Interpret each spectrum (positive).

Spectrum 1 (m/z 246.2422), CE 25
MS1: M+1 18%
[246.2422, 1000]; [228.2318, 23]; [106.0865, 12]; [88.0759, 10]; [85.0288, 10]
Ion formula C14H32NO2+; adduct and structure open. tR 80 s.
Annotated peaks: 246.2422 = C14H32NO2+ (precursor); 228.2318 = C14H30NO+ loss of H2O

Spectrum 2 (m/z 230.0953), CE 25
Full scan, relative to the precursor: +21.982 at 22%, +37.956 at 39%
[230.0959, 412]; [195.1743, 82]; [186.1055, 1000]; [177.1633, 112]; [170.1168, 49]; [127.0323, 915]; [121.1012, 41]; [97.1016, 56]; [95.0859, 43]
Ion formula C9H16N3O2S+; adduct and structure open. tR 65 s.
Annotated peaks: 230.0959 = C9H16N3O2S+ (precursor); 186.1055 = C8H16N3S+ loss of CO2; 127.0323 = C5H7N2S+ loss of C4H9NO2; 97.1016 = C7H13+ loss of C2H3N3O2S; 95.0859 = C7H11+ loss of C2H5N3O2S

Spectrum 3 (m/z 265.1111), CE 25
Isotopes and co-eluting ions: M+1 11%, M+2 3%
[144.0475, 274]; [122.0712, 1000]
Ion formula C12H17N4OS+; adduct and structure open. Likely class: Diazines. tR 59 s.
Annotated peaks: 144.0475 = C6H10NOS+ loss of C6H7N3; 122.0712 = C6H8N3+ loss of C6H9NOS

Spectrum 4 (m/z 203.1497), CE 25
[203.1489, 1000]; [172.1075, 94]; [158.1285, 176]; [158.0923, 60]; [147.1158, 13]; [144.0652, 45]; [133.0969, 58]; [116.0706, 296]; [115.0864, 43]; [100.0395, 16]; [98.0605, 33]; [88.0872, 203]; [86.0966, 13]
Level 3: C8H18N4O2 | [M+H]+ | Symmetric dimethylarginine or isomer | CN=C(NC)NCCCC(N)C(=O)O Ambiguous: N,N-dimethylarginine (CN(C)C(N)=NCCCC(N)C(=O)O) fits too. Compound class: Organic acids and derivatives / Carboxylic acids and derivatives. tR 76 s.
Annotated peaks: 203.1489 = C8H19N4O2+ (precursor); 172.1075 = C7H14N3O2+ loss of CH5N; 158.1285 = C7H16N3O+ loss of CH3NO; 133.0969 = C5H13N2O2+ loss of C3H6N2; 116.0706 = C5H10NO2+ loss of C3H9N3; 115.0864 = C5H11N2O+ loss of C3H8N2O; 88.0872 = C3H10N3+ loss of C5H9NO2

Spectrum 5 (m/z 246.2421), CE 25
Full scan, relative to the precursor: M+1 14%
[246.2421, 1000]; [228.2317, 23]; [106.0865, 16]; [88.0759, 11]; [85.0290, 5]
Ion formula C14H32NO2+; adduct and structure open. tR 73 s.
Annotated peaks: 246.2421 = C14H32NO2+ (precursor); 228.2317 = C14H30NO+ loss of H2O

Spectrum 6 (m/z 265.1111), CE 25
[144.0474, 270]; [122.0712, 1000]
Ion formula C12H17N4OS+; adduct and structure open. Likely class: Diazines. tR 80 s.
Annotated peaks: 144.0474 = C6H10NOS+ loss of C6H7N3; 122.0712 = C6H8N3+ loss of C6H9NOS

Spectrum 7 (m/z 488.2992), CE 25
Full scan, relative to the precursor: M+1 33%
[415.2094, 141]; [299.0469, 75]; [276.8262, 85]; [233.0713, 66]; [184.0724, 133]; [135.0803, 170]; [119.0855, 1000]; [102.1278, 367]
Ion formula C28H42NO6+; adduct and structure open. tR 77 s.
Annotated peaks: 184.0724 = C9H12O4+•; 135.0803 = C9H11O+; 119.0855 = C9H11+; 102.1278 = C6H16N+

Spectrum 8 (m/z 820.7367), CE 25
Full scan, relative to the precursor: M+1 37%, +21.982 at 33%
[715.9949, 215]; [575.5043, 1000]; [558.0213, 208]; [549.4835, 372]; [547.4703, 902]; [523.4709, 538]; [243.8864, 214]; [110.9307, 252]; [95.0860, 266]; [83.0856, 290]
Lipid: TG 48:2 (C51H94O6, [M+NH4]+). tR 55 s.
Annotated peaks: 575.5043 = C37H67O4+; 523.4709 = C33H63O4+; 95.0860 = C7H11+; 83.0856 = C6H11+

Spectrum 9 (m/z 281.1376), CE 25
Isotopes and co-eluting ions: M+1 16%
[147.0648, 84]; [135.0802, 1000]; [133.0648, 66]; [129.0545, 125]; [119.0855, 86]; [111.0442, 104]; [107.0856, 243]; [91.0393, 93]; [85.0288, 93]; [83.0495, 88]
Ion formula C15H21O5+; adduct and structure open. tR 77 s.
Structure candidates for C15H22O6 [M+H-H2O]+, most likely first: Cc1ccc(C2OC(CO)C(O)C(C(O)CO)O2)cc1C: 10%; Cc1ccc(C2OCC(O)C(C(O)C(O)CO)O2)cc1C: 5%; other: 85%
Annotated peaks: 147.0648 = C6H11O4+ loss of C9H10O; 135.0802 = C9H11O+ loss of C6H10O4; 133.0648 = C9H9O+ loss of C6H12O4; 129.0545 = C6H9O3+ loss of C9H12O2; 119.0855 = C9H11+ loss of C6H10O5; 111.0442 = C6H7O2+ loss of C9H14O3; 107.0856 = C8H11+ loss of C7H10O5; 91.0393 = C3H7O3+ loss of C12H14O2; 85.0288 = C4H5O2+ loss of C11H16O3; 83.0495 = C5H7O+ loss of C10H14O4

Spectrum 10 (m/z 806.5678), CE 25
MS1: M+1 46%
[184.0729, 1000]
phosphatidylcholine; PC 38:6; C46H80NO8P; [M+H]+. tR 57 s.
Annotated peaks: 184.0729 = C5H15NO4P+

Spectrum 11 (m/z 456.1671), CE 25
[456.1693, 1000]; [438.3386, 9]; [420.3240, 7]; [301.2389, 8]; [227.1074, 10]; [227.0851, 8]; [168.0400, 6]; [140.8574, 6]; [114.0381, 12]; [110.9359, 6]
No annotation. tR 78 s.

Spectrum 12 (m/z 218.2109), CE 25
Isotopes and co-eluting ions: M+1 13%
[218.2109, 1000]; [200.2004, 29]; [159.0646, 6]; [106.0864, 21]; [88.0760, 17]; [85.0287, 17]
Ion formula C12H28NO2+; adduct and structure open. tR 73 s.
Annotated peaks: 218.2109 = C12H28NO2+ (precursor); 200.2004 = C12H26NO+ loss of H2O

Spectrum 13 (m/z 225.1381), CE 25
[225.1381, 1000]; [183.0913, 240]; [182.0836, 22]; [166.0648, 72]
Likely formula C15H16N2 ([M+H]+, ion C15H17N2+). tR 69 s.
Annotated peaks: 225.1381 = C15H17N2+ (precursor); 183.0913 = C12H11N2+ loss of C3H6; 166.0648 = C12H8N+ loss of C3H9N

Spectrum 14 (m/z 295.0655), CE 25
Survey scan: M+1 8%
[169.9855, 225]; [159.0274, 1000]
No confident match or formula. tR 59 s.

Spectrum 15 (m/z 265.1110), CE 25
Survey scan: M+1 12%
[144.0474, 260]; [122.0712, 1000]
Ion formula C12H17N4OS+; adduct and structure open. Likely class: Diazines. tR 73 s.
Annotated peaks: 144.0474 = C6H10NOS+ loss of C6H7N3; 122.0712 = C6H8N3+ loss of C6H9NOS

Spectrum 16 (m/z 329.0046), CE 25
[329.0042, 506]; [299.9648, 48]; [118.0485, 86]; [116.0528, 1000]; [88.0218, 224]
No annotation. tR 73 s.

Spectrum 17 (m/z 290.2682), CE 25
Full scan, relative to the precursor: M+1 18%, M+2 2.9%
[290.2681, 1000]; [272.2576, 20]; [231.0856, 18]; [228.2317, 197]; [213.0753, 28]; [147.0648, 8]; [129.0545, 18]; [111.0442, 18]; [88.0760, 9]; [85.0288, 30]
Tentative composition C16H36NO3+. tR 63 s.
Structure candidates for C16H36NO3 [M]+, most likely first: dodecyl-hydroxy-bis(2-hydroxyethyl)azanium, CCCCCCCCCCCC[N+](O)(CCO)CCO: 30%; CCCCCCCCCCCC[N+](CO)(CO)CCO (in silico): 4%; other: 66%
Annotated peaks: 290.2681 = C16H36NO3+ (precursor); 272.2576 = C16H34NO2+ loss of H2O; 228.2317 = C14H30NO+ loss of C2H6O2; 88.0760 = C4H10NO+; 85.0288 = C4H5O2+

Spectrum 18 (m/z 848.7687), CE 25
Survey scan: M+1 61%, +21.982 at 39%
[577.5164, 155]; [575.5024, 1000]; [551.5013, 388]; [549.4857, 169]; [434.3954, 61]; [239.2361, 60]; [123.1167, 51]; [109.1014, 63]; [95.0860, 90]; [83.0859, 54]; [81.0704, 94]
[M+NH4]+ of TG 50:2, C53H98O6 (rule-based lipid annotation). tR 68 s.
Annotated peaks: 575.5024 = C37H67O4+; 123.1167 = C9H15+; 109.1014 = C8H13+; 95.0860 = C7H11+; 83.0859 = C6H11+; 81.0704 = C6H9+

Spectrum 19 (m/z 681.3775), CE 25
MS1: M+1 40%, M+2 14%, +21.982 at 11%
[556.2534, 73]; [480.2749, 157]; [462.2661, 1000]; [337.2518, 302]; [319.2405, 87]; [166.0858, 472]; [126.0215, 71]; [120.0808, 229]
No confident match or formula. tR 60 s.

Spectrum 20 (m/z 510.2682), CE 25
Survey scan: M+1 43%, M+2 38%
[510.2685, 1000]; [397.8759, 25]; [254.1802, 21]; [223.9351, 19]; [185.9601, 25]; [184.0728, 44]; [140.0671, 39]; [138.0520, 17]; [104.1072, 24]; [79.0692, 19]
Unknown. tR 64 s.

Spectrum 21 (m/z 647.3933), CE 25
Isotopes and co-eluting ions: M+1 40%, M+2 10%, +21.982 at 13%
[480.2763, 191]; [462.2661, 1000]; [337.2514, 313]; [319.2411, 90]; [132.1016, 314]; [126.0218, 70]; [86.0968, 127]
Unknown. tR 61 s.

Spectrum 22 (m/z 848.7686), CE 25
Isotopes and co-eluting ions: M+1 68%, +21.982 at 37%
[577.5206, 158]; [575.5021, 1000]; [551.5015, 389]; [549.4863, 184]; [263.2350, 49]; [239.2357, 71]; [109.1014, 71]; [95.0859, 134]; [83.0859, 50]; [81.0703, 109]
Lipid: TG 50:2 (C53H98O6, [M+NH4]+). tR 55 s.
Annotated peaks: 577.5206 = C37H69O4+; 575.5021 = C37H67O4+; 549.4863 = C35H65O4+; 109.1014 = C8H13+; 95.0859 = C7H11+; 83.0859 = C6H11+; 81.0703 = C6H9+

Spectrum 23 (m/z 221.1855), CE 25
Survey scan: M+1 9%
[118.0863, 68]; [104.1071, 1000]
Ion formula C10H25N2O3+; adduct and structure open. tR 56 s.
Annotated peaks: 118.0863 = C5H12NO2+ loss of C5H13NO; 104.1071 = C5H14NO+ loss of C5H11NO2

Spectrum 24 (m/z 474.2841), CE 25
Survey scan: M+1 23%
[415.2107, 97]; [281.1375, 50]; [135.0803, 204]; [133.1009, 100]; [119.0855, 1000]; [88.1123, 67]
Ion formula C27H40NO6+; adduct and structure open. tR 79 s.
Annotated peaks: 415.2107 = C24H31O6+ loss of C3H9N; 135.0803 = C9H11O+; 133.1009 = C10H13+; 119.0855 = C9H11+; 88.1123 = C5H14N+

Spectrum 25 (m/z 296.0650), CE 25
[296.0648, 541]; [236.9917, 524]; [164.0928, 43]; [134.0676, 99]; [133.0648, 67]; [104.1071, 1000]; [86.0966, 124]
[M+K]+ of C8H20NO6P: Glycero-3-phosphocholine, C[N+](C)(C)CCOP(=O)([O-])OCC(O)CO. Likely class: Glycerophospholipids. tR 68 s.
Structure candidates for C8H20NO6P [M+K]+, most likely first: Glycero-3-phosphocholine, C[N+](C)(C)CCOP(=O)([O-])OCC(O)CO: 94%; other: 6%
Annotated peaks: 296.0648 = C8H20KNO6P+ (precursor); 104.1071 = C5H14NO+ choline; 86.0966 = C5H12N+

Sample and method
Mass spectrometer: Thermo Q Exactive Plus Orbitrap
Study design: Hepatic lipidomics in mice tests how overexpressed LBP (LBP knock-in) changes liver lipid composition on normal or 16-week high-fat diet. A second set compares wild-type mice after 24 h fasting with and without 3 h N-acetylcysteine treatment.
Sample metadata: run type: pooled QC; method: positive mode, reversed phase C18; chromatography: Reversed phase; ACQUITY UPLC CSH C18 (100 x 2.1mm,1.7um); material: Liver
Data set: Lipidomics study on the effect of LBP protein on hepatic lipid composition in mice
